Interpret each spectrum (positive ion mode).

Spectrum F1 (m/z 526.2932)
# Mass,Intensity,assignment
131.0844,0.02,
338.2763,0.06,
385.2747,1.00,C25H37O3+
386.2770,0.20,
387.2780,0.03,
523.2901,0.03,
526.2933,0.26,C27H45NO7P+ precursor
Annotation: Fragments are those of a lysophosphatidylethanolamine. Mass fits LPE 22:6, C27H44NO7P, as [M+H]+. Double-bond position and branching are not determined. Observed at 6.8 min.

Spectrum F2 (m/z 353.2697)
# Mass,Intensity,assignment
79.0527,0.11,
97.1038,0.11,
119.0858,0.11,C9H11+
135.1167,0.18,C10H15+
137.1032,0.10,
149.1345,0.16,
157.1704,0.10,
158.0212,0.09,
159.1152,0.23,
161.1414,0.15,
163.1466,0.15,
261.2217,1.00,C18H29O+ (loss of C3H8O3)
351.2463,0.10,
353.2696,0.78,C21H37O4+ precursor
Annotation: Ion formula C21H37O4+; adduct and structure open. Confidence 0.98. Observed at 6.6 min.

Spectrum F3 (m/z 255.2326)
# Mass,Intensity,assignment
83.0846,0.20,
85.1015,0.22,C6H13+
95.0861,0.19,C7H11+
97.0634,0.16,
123.1170,0.39,C9H15+
135.1176,0.32,C10H15+
153.1250,0.15,
163.1462,0.26,
181.1594,0.39,C12H21O+ (loss of C4H10O)
199.1717,0.16,
219.2105,1.00,C16H27+ (loss of 2 H2O)
237.2210,0.85,C16H29O+ (loss of H2O)
238.2271,0.16,
255.2326,0.59,C16H31O2+ precursor
Annotation: Ion formula C16H31O2+; adduct and structure open. Confidence 0.99. Observed at 7.1 min.

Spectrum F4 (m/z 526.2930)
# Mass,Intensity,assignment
119.0840,0.02,
173.0213,0.02,C3H10O6P+
198.0515,0.01,
216.0642,0.03,C5H15NO6P+
311.2356,0.02,C15H36O4P+
354.2801,0.04,C24H36NO+
355.2855,0.01,
385.2733,0.32,C25H37O3+
386.2783,0.06,
508.2841,0.18,C27H43NO6P+ (loss of H2O)
509.2874,0.03,
523.3494,0.02,
524.3694,0.03,
526.2932,1.00,C27H45NO7P+ precursor
Annotation: lysophosphatidylethanolamine; LPE 22:6; C27H44NO7P; [M+H]+. Observed at 6.9 min.

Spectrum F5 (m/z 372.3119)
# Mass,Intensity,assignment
85.0281,0.24,C4H5O2+
85.0684,0.01,
86.0297,0.03,
144.1037,0.02,
208.7670,0.01,
211.2041,0.02,
215.1333,0.01,
313.2446,0.04,
314.2394,0.02,
333.1701,0.03,
355.2825,0.01,
364.8299,0.01,
370.2645,0.04,
372.3105,1.00,C21H42NO4+ precursor
Annotation: Ion formula C21H42NO4+; adduct and structure open. Likely class: Fatty Acyls. Confidence 0.99. Observed at 6.7 min.

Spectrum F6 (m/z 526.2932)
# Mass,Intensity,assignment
131.0846,0.01,
173.0206,0.02,C3H10O6P+
198.0528,0.01,
216.0639,0.02,C5H15NO6P+
311.2385,0.03,C22H31O+
354.2792,0.04,C24H36NO+
385.2744,0.32,C25H37O3+
386.2776,0.08,
387.2806,0.01,
483.2480,0.01,
508.2829,0.18,C27H43NO6P+ (loss of H2O)
509.2858,0.04,
524.2748,0.01,
526.2931,1.00,C27H45NO7P+ precursor
Annotation: Fragments are those of a lysophosphatidylethanolamine. Mass fits LPE 22:6, C27H44NO7P, as [M+H]+. Observed at 6.9 min.

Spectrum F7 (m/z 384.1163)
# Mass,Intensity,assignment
136.0627,0.06,C5H6N5+
137.0702,0.04,
150.0673,0.03,
162.0782,0.22,C7H8N5+
188.0567,0.16,C8H6N5O+
192.0526,0.14,C7H6N5O2+
206.0649,0.14,
232.0832,0.03,
234.0596,0.11,C6H10N4O6+•
252.0732,1.00,C9H10N5O4+
253.0746,0.09,
294.0817,0.03,
366.6823,0.03,
384.1171,0.62,C14H18N5O8+ precursor
Annotation: Formula C14H17N5O8, ion [M+H]+. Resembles S-N6-succinyladenosine (O=C(O)CC(Nc1ncnc2c1ncn2C1OC(CO)C(O)C1O)C(=O)O) but not peak for peak; possibly an isomer. Observed at 1.3 min.

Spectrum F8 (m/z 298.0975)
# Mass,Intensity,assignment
119.0343,0.02,
136.0615,1.00,C5H6N5+
137.0634,0.06,
163.0443,0.05,
298.0976,0.48,C11H16N5O3S+ precursor
Annotation: 5'-methylthioadenosine, CSCC1OC(n2cnc3c(N)ncnc32)C(O)C1O or a close isomer (C11H15N5O3S, [M+H]+). Likely class: 5'-deoxyribonucleosides. Confidence 0.95. Observed at 1.4 min.
Chance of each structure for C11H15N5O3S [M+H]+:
5'-methylthioadenosine, CSCC1OC(n2cnc3c(N)ncnc32)C(O)C1O, p=0.47
not listed, p=0.53

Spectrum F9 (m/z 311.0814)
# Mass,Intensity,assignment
92.0491,0.02,C6H6N+
108.0441,0.04,C6H6NO+
154.0622,0.02,
155.0693,0.02,
156.0112,0.12,C6H6NO2S+
156.0773,0.19,C6H10N3O2+
157.0149,0.01,
157.0797,0.01,
173.0581,0.01,
218.0242,0.04,C6H8N3O4S+ (loss of C6H7N)
230.0849,0.01,
245.1038,0.04,C12H13N4O2+ (loss of H2O2S)
246.1088,0.01,
311.0813,1.00,C12H15N4O4S+ precursor
Annotation: Neutral formula C12H14N4O4S ([M+H]+); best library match Sulfadimethoxine, SMILES COc1cc(NS(=O)(=O)c2ccc(N)cc2)nc(OC)n1. Alternative with the same formula: Sulfadoxine (COc1ncnc(NS(=O)(=O)c2ccc(N)cc2)c1OC). Observed at 3.2 min.

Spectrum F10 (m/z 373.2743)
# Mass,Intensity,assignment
79.0556,0.10,
123.0846,0.10,
129.0546,0.15,C6H9O3+
143.0765,0.12,
147.1487,0.10,
185.1387,0.10,
211.1594,0.09,
213.1650,0.10,C16H21+
254.2059,0.09,
325.9875,0.08,
328.8782,0.08,
355.2632,1.00,C24H35O2+ (loss of H2O)
356.2620,0.16,
373.2760,0.42,C24H37O3+ precursor
Annotation: Ion formula C24H37O3+; adduct and structure open. Likely class: Steroids and steroid derivatives. Confidence 1.00. Observed at 5.3 min.
Chance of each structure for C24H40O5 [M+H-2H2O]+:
cholic acid, CC(CCC(=O)O)C1CCC2C3C(O)CC4CC(O)CCC4(C)C3CC(O)C12C, p=0.10
not listed, p=0.90

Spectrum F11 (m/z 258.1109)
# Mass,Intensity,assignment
86.0958,0.04,C5H12N+
104.1074,0.39,C5H14NO+
105.1088,0.03,
123.0567,0.01,
125.0001,0.17,C2H6O4P+
132.1012,0.03,
166.0628,0.03,C5H13NO3P+ (loss of C3H8O3)
184.0744,0.12,C5H15NO4P+ (loss of C3H6O2)
185.0755,0.01,
258.1111,1.00,C8H21NO6P+ precursor
Annotation: Neutral formula C8H20NO6P ([M+H]+); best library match Glycero-3-phosphocholine, SMILES C[N+](C)(C)CCOP(=O)([O-])OCC(O)CO. Class: Glycerophospholipids. Observed at 0.3 min.

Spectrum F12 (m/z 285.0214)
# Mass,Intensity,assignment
92.0490,0.15,C6H6N+
108.0448,0.19,C6H6NO+
130.0169,0.03,C4H5ClN3+
156.0117,1.00,C6H6NO2S+
157.0138,0.06,
158.0103,0.02,
285.0211,0.92,C10H10ClN4O2S+ precursor
Annotation: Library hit: Sulfachloropyridazine; C10H9ClN4O2S; [M+H]+; Nc1ccc(S(=O)(=O)Nc2ccc(Cl)nn2)cc1. The spectrum does not separate it from Sulfaclozine (Nc1ccc(S(=O)(=O)Nc2cncc(Cl)n2)cc1). Observed at 2.4 min.

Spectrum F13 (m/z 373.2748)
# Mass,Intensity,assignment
133.1007,0.06,C10H13+
143.0832,0.07,
147.1198,0.06,
162.1411,0.05,
173.1312,0.07,
195.1481,0.06,
227.1391,0.08,
239.1798,0.25,C18H23+
245.1554,0.09,
254.1965,0.10,
337.2471,0.08,
355.2631,1.00,C24H35O2+ (loss of H2O)
356.2673,0.17,
373.2746,0.70,C24H37O3+ precursor
Annotation: Ion formula C24H37O3+; adduct and structure open. Confidence 1.00. Observed at 5.3 min.
Chance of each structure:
cholic acid, CC(CCC(=O)O)C1CCC2C3C(O)CC4CC(O)CCC4(C)C3CC(O)C12C as [M+H-2H2O]+, p=0.07
3beta,7beta-Dihydroxychol-5-en-24-oic Acid, CC(CCC(=O)O)C1CCC2C3C(O)C=C4CC(O)CCC4(C)C3CCC12C as [M+H-H2O]+, p=0.03
not listed, p=0.90

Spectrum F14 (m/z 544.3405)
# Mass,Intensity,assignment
104.1059,0.23,
125.0007,0.06,C2H6O4P+
140.0703,0.04,C7H10NO2+
184.0739,0.89,C5H15NO4P+
185.0795,0.04,
258.1102,0.07,C8H21NO6P+
363.2840,0.05,
498.4959,0.08,
505.5361,0.03,
507.5036,0.06,
526.5219,0.06,
527.3121,0.03,
542.3297,0.08,
544.3409,1.00,C28H51NO7P+ precursor
Annotation: Level 3: LPC 20:4 | C28H50NO7P | [M+H]+. Observed at 7.0 min.

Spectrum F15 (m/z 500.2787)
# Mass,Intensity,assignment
117.0702,0.11,C9H9+
131.0902,0.06,
147.1214,0.05,
173.0205,0.05,C3H10O6P+
216.0688,0.06,
267.2090,0.09,C13H32O3P+
285.2209,0.06,C20H29O+
359.2575,0.47,C23H35O3+
360.2563,0.08,
437.1977,0.05,
482.2665,0.26,C25H41NO6P+ (loss of H2O)
498.2586,0.06,
498.3282,0.08,
500.2773,1.00,C25H43NO7P+ precursor
Annotation: Lipid: LPE 20:5 (C25H42NO7P, [M+H]+). Observed at 6.5 min.

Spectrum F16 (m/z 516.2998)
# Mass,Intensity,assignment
126.0217,0.32,C2H8NO3S+
145.1003,0.06,
148.1182,0.06,
319.2449,0.07,C21H35S+
337.2518,0.14,C24H33O+
427.0586,0.06,
462.2659,0.17,
463.2704,0.08,
464.2699,0.06,C22H42NO7S+ (loss of C4H4)
480.2790,1.00,C26H42NO5S+ (loss of 2 H2O)
481.2800,0.32,
482.2779,0.09,
498.2858,0.22,
499.2992,0.06,
Annotation: taurohyocholic acid, CC(CCC(=O)NCCS(=O)(=O)O)C1CCC2C3C(O)C(O)C4CC(O)CCC4(C)C3CCC12C or a close isomer (C26H45NO7S, [M+H]+). Likely class: Steroids and steroid derivatives. Confidence 0.91. Observed at 3.7 min.
Chance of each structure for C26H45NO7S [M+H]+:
taurohyocholic acid, CC(CCC(=O)NCCS(=O)(=O)O)C1CCC2C3C(O)C(O)C4CC(O)CCC4(C)C3CCC12C, p=0.27
CC(CCC(=O)NCCS(=O)(=O)O)C1CCC2C3CC(O)C4CC(O)CCC4(C)C3CC(O)C12C, p=0.07
CC(CCC(=O)NCCS(=O)(=O)O)C1CCC2C3(O)CCC4CC(O)CCC4(C)C3CC(O)C12C, p=0.05
not listed, p=0.61

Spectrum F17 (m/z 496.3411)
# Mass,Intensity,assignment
125.0009,0.03,
184.0739,1.00,C5H15NO4P+
185.0772,0.09,
496.3383,0.54,
Annotation: Ion formula C24H51NO7P+; adduct and structure open. Likely class: Glycerophospholipids. Confidence 0.99. Observed at 7.0 min.

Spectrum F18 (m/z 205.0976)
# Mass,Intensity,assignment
117.0586,0.03,
118.0644,0.07,C8H8N+ (loss of C3H5NO2)
119.0693,0.03,
132.0820,0.05,
142.0639,0.02,
143.0727,0.03,
144.0807,0.06,C10H10N+ (loss of CH3NO2)
146.0605,0.21,C9H8NO+ (loss of C2H5NO)
159.0930,0.08,
170.0588,0.03,
171.0656,0.02,
188.0709,1.00,C11H10NO2+ (loss of NH3)
189.0749,0.10,
205.0969,0.28,C11H13N2O2+ precursor
Annotation: Neutral formula C11H12N2O2 ([M+H]+); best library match Tryptophan, SMILES NC(Cc1c[nH]c2ccccc12)C(=O)O. Could also be O=C(O)CNCc1c[nH]c2ccccc12. Observed at 1.4 min.

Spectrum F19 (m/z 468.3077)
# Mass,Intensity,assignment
86.0971,0.04,C5H12N+
104.1085,0.11,
175.0143,0.03,
177.1040,0.04,
184.0743,0.67,C5H15NO4P+
185.0729,0.04,
293.9395,0.03,
360.1100,0.03,
365.1895,0.03,
377.1664,0.05,
383.0266,0.05,
428.7853,0.03,
450.2942,0.07,
468.3119,1.00,C22H47NO7P+ precursor
Annotation: Fragments are those of a lysophosphatidylcholine. Mass fits LPC 14:0, C22H46NO7P, as [M+H]+. Branching and the place of the chain on the backbone are not determined. Observed at 6.4 min.

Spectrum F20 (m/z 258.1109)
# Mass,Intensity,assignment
86.0962,0.04,C5H12N+
104.1071,0.50,C5H14NO+
105.1090,0.03,
124.9996,0.17,C2H6O4P+
127.0504,0.01,
132.1028,0.02,
184.0738,0.21,C5H15NO4P+ (loss of C3H6O2)
185.0750,0.02,
258.1105,1.00,C8H21NO6P+ precursor
Annotation: C8H20NO6P, seen as [M+H]+. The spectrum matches Glycero-3-phosphocholine, C[N+](C)(C)CCOP(=O)([O-])OCC(O)CO (MSI level 2). Class: Lipids and lipid-like molecules > Glycerophospholipids. Observed at 0.3 min.

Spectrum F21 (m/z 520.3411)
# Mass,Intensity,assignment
104.0777,0.02,
104.1069,0.18,C5H14NO+
105.1108,0.02,
124.9997,0.04,C2H6O4P+
184.0740,0.64,C5H15NO4P+
337.2647,0.03,
338.2731,0.02,
397.9054,0.02,
407.7022,0.02,
437.3200,0.02,
498.4951,0.03,
502.3305,0.05,C26H49NO6P+ (loss of H2O)
507.5139,0.02,
520.3412,1.00,C26H51NO7P+ precursor
Annotation: lysophosphatidylcholine; LPC 18:2; C26H50NO7P; [M+H]+. Observed at 7.0 min.

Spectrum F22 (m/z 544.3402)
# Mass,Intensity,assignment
86.0952,0.04,
104.1069,0.30,C5H14NO+
124.9992,0.07,C2H6O4P+
146.9807,0.02,
184.0735,0.69,C5H15NO4P+
185.0770,0.06,
258.1104,0.03,C8H21NO6P+
483.2472,0.15,
484.2523,0.03,
498.4886,0.03,
507.4925,0.02,
526.3315,0.03,C28H49NO6P+ (loss of H2O)
542.3171,0.22,
544.3406,1.00,C28H51NO7P+ precursor
Annotation: Lipid LPC 20:4 (C28H50NO7P, [M+H]+); chains and positions are not fixed. Confidence 0.92. Observed at 6.9 min.

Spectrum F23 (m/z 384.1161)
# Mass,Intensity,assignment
136.0635,0.13,C7H8N2O+•
162.0788,0.23,C9H10N2O+•
188.0587,0.11,C10H8N2O2+•
192.0503,0.06,C6H10NO6+
206.0713,0.06,C13H8N3+
234.0648,0.11,C11H10N2O4+•
252.0737,1.00,C9H10N5O4+
253.0719,0.11,
384.1165,0.66,C14H18N5O8+ precursor
Annotation: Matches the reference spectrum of S-N6-succinyladenosine. Formula C14H17N5O8, ion [M+H]+, structure O=C(O)CC(Nc1ncnc2c1ncn2C1OC(CO)C(O)C1O)C(=O)O. (Nucleosides, nucleotides, and analogues / Purine nucleosides). Observed at 1.4 min.

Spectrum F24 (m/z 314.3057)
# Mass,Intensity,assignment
79.0529,0.07,
104.1084,0.07,
105.1110,0.07,
119.0880,0.08,
184.0735,0.15,
200.0525,0.07,
205.0203,0.06,
206.0614,0.10,
228.9509,0.07,
279.2336,0.14,
296.2589,0.09,
296.2957,0.82,C19H38NO+ (loss of H2O)
297.2997,0.28,
314.3065,1.00,C19H40NO2+ precursor
Annotation: Ion formula C19H40NO2+; adduct and structure open. Confidence 0.98. Observed at 7.0 min.

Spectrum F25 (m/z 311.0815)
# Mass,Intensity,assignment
92.0491,0.03,C6H6N+
108.0446,0.04,C6H6NO+
127.0507,0.01,C5H7N2O2+
141.0527,0.01,
154.0610,0.01,C6H8N3O2+
155.0681,0.01,
156.0119,0.13,C6H6NO2S+
156.0772,0.20,C6H10N3O2+
157.0774,0.01,
173.0594,0.01,
218.0245,0.02,
230.0819,0.01,
245.1052,0.04,
311.0815,1.00,C12H15N4O4S+ precursor
Annotation: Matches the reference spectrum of Sulfadimethoxine. Formula C12H14N4O4S, ion [M+H]+, structure COc1cc(NS(=O)(=O)c2ccc(N)cc2)nc(OC)n1. Alternative with the same formula: Sulfadoxine (COc1ncnc(NS(=O)(=O)c2ccc(N)cc2)c1OC). (Benzenoids > Benzene and substituted derivatives). Observed at 3.2 min.

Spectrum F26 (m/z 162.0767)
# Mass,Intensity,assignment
84.0442,0.23,C4H6NO+ (loss of C2H6O3)
85.0454,0.02,
98.0594,0.01,C5H8NO+ (loss of CH2O2 + H2O)
102.0528,0.02,
103.0379,0.07,
109.9467,0.01,
110.9668,0.01,
116.0712,0.36,C5H10NO2+ (loss of CH2O2)
117.0705,0.03,
130.0503,0.32,C5H8NO3+ (loss of CH4O)
144.0665,0.03,C6H10NO3+ (loss of H2O)
145.0070,0.01,
145.0485,0.10,
162.0763,1.00,C6H12NO4+ precursor
Annotation: Level 2: Glutamic acid gamma methyl ester | C6H11NO4 | [M+H]+ | COC(=O)CCC(N)C(=O)O. Observed at 0.3 min.

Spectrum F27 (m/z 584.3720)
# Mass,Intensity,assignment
86.0962,0.04,C5H12N+
102.0550,0.06,C4H8NO2+
104.1066,0.39,C5H14NO+
105.1125,0.02,
120.0639,0.02,
125.0024,0.08,
173.0262,0.02,
181.0248,0.03,
184.0731,0.24,C5H15NO4P+
385.2720,0.04,C18H42O6P+
497.2000,0.02,
503.1765,0.03,
540.2361,0.02,
584.3718,1.00,C31H55NO7P+ precursor
Annotation: LPC 23:5, C31H54NO7P, [M+H]+; lysophosphatidylcholine by its class-specific fragments. Observed at 6.9 min.

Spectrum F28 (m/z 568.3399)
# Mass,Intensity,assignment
86.0960,0.02,C5H12N+
104.1070,0.16,C5H14NO+
125.0000,0.04,C2H6O4P+
184.0735,0.43,C5H15NO4P+
185.0778,0.03,
258.1115,0.01,
385.2741,0.02,
507.2454,0.01,
550.3289,0.03,C30H49NO6P+ (loss of H2O)
551.3326,0.01,
566.3220,0.02,
568.3397,1.00,C30H51NO7P+ precursor
Annotation: Lipid: LPC 22:6 (C30H50NO7P, [M+H]+). Observed at 7.0 min.

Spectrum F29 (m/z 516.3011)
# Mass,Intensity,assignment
126.0225,0.38,C2H8NO3S+
145.0993,0.08,
147.1156,0.13,
159.1194,0.09,C9H19S+
161.1328,0.09,C12H17+
197.1320,0.06,C15H17+
337.2513,0.10,
355.2646,0.15,C24H35O2+
462.2691,0.36,C26H40NO4S+ (loss of 3 H2O)
480.2782,1.00,C26H42NO5S+ (loss of 2 H2O)
481.2790,0.17,
482.2905,0.15,
483.2921,0.06,
498.2881,0.27,C26H44NO6S+ (loss of H2O)
Annotation: taurohyocholic acid, CC(CCC(=O)NCCS(=O)(=O)O)C1CCC2C3C(O)C(O)C4CC(O)CCC4(C)C3CCC12C or a close isomer (C26H45NO7S, [M+H]+). Likely class: Steroids and steroid derivatives. Confidence 0.90. Observed at 3.6 min.
Chance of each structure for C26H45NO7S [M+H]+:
taurohyocholic acid, CC(CCC(=O)NCCS(=O)(=O)O)C1CCC2C3C(O)C(O)C4CC(O)CCC4(C)C3CCC12C, p=0.27
CC(CCC(=O)NCCS(=O)(=O)O)C1CCC2C3CC(O)C4CC(O)CCC4(C)C3CC(O)C12C, p=0.07
CC(CCC(=O)NCCS(=O)(=O)O)C1CCC2C3(O)CCC4CC(O)CCC4(C)C3CC(O)C12C, p=0.05
not listed, p=0.61

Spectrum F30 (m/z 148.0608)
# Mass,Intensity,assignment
84.0443,0.37,C4H6NO+ (loss of CH2O2 + H2O)
84.0803,0.02,
85.0487,0.04,
101.0226,0.01,
102.0554,0.23,C4H8NO2+ (loss of CH2O2)
103.0621,0.01,
104.0529,0.08,
130.0496,0.45,C5H8NO3+ (loss of H2O)
130.0865,0.04,
131.0370,0.02,
131.0500,0.02,
133.0330,0.05,
139.0986,0.02,
148.0614,1.00,C5H10NO4+ precursor
Annotation: glutamic acid, NC(CCC(=O)O)C(=O)O; C5H9NO4, [M+H]+. No standard was run. Confidence 0.91. Observed at 0.3 min.
Chance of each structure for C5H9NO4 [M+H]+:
glutamic acid, NC(CCC(=O)O)C(=O)O, p=0.91
not listed, p=0.09

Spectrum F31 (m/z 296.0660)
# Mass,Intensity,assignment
86.0976,0.02,
104.1072,0.22,C5H14NO+ choline
105.1088,0.01,
170.0405,0.01,
236.9932,0.10,C5H11KO6P+ (loss of C3H9N)
237.9943,0.01,
238.9845,0.01,
296.0661,1.00,C8H20KNO6P+ precursor
Annotation: Glycero-3-phosphocholine, C[N+](C)(C)CCOP(=O)([O-])OCC(O)CO; C8H20NO6P, [M+K]+. No standard was run. Likely class: Glycerophospholipids. Confidence 0.95. Observed at 0.3 min.
Chance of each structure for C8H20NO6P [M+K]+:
Glycero-3-phosphocholine, C[N+](C)(C)CCOP(=O)([O-])OCC(O)CO, p=0.95
not listed, p=0.05

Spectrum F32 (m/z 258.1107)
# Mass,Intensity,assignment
86.0960,0.05,C5H12N+
104.1067,0.49,C5H14NO+
105.1111,0.03,
106.0477,0.01,
123.0564,0.02,
125.0001,0.14,C2H6O4P+
132.1029,0.03,
166.0618,0.02,
184.0731,0.18,C5H15NO4P+ (loss of C3H6O2)
258.1105,1.00,C8H21NO6P+ precursor
Annotation: C8H20NO6P, seen as [M+H]+. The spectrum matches Glycero-3-phosphocholine, C[N+](C)(C)CCOP(=O)([O-])OCC(O)CO (MSI level 2). Compound class: Lipids and lipid-like molecules / Glycerophospholipids. Observed at 0.3 min.

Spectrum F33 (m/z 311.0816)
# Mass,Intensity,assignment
92.0493,0.03,C6H6N+
108.0447,0.03,C6H6NO+
154.0616,0.02,C6H8N3O2+
155.0701,0.02,C8H11O3+
156.0120,0.15,C6H6NO2S+
156.0769,0.24,C6H10N3O2+
157.0142,0.01,
157.0790,0.02,
173.0600,0.01,
218.0241,0.04,C6H8N3O4S+ (loss of C6H7N)
230.0808,0.01,
236.0343,0.01,
245.1033,0.05,C12H13N4O2+ (loss of H2O2S)
311.0810,1.00,C12H15N4O4S+ precursor
Annotation: [M+H]+ of Sulfadimethoxine (C12H14N4O4S); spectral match. c1cc(N)ccc1S(=O)(=O)Nc1cc(OC)nc(OC)n1 The isomer Sulfadoxine (COc1ncnc(NS(=O)(=O)c2ccc(N)cc2)c1OC) fits about as well. Compound class: Benzene and substituted derivatives. Observed at 3.2 min.

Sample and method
Sample origin: Mus musculus
MS platform: Bruker impact HD (Q-TOF)
Sample metadata: material: maternal small intestine; time: embryonic day 17.5
Title: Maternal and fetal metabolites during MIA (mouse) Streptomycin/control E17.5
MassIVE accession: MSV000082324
